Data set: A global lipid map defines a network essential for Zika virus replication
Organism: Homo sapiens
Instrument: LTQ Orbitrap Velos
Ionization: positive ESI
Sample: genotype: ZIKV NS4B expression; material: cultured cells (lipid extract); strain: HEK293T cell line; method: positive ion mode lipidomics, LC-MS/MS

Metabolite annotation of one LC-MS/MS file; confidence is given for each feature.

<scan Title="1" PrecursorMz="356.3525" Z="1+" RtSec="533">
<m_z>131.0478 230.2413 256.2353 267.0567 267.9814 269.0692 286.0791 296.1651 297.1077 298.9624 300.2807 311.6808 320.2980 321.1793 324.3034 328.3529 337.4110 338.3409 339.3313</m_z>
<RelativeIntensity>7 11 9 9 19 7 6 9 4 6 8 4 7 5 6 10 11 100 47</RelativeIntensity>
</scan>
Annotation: Ion formula C22H46NO2+; adduct and structure open.
Possible structures for C22H45NO2 [M+H]+ (probability): Arachidoyl Ethanolamide, CCCCCCCCCCCCCCCCCCCC(=O)NCCO (0.10); not listed (0.90)

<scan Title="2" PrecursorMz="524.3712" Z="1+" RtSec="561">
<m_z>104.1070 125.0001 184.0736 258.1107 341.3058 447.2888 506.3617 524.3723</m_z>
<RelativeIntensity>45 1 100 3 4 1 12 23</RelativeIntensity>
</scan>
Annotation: Lipid: LPC 18:0 (C26H54NO7P, [M+H]+).

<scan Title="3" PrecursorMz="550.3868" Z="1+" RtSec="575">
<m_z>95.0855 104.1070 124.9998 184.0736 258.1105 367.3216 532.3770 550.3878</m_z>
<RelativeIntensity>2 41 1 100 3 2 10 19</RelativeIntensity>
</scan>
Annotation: Level 3: LPC 20:1 | C28H56NO7P | [M+H]+. The chain is known only by its carbons and double bonds.

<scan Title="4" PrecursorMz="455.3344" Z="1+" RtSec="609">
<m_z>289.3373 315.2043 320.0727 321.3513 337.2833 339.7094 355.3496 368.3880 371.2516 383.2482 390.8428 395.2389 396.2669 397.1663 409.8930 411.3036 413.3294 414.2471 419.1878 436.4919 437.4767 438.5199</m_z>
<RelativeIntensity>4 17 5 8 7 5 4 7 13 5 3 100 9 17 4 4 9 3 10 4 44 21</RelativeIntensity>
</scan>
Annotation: Not annotated.

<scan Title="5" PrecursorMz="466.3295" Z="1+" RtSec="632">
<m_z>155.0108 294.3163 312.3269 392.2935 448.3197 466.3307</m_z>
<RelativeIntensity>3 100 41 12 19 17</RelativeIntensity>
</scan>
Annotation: Likely formula C23H48NO6P ([M+H]+, ion C23H49NO6P+).

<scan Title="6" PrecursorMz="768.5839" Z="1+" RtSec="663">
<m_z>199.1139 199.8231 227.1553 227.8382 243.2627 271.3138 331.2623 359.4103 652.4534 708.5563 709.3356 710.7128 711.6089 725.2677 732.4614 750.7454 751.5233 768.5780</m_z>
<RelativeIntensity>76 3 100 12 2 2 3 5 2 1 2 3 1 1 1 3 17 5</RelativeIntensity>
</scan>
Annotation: No confident match or formula.

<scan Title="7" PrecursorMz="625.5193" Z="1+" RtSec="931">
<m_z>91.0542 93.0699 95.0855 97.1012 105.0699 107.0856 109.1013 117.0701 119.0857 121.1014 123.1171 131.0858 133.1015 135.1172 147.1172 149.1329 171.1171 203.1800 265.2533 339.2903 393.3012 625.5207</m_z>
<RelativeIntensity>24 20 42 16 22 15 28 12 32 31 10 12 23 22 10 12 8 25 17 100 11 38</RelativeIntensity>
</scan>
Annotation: Main product ions: 339.2903 C21H39O3+, 121.1014 C9H13+, 119.0857 C9H11+, 95.0855 C7H11+. Ion formula C41H69O4+; adduct and structure open.

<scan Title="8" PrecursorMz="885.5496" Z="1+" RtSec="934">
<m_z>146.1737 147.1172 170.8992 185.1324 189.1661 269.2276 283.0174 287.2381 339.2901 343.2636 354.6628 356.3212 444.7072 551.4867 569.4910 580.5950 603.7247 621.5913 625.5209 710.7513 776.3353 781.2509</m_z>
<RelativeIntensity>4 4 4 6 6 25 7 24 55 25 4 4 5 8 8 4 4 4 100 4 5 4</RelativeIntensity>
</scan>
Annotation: Assigned ions: 625.5209 C41H69O4+, 343.2636 C23H35O2+, 339.2901 C21H39O3+, 287.2381 C20H31O+, 269.2276 C20H29+, 185.1324 C14H17+. Likely formula C47H81O13P ([M+H]+, ion C47H82O13P+).
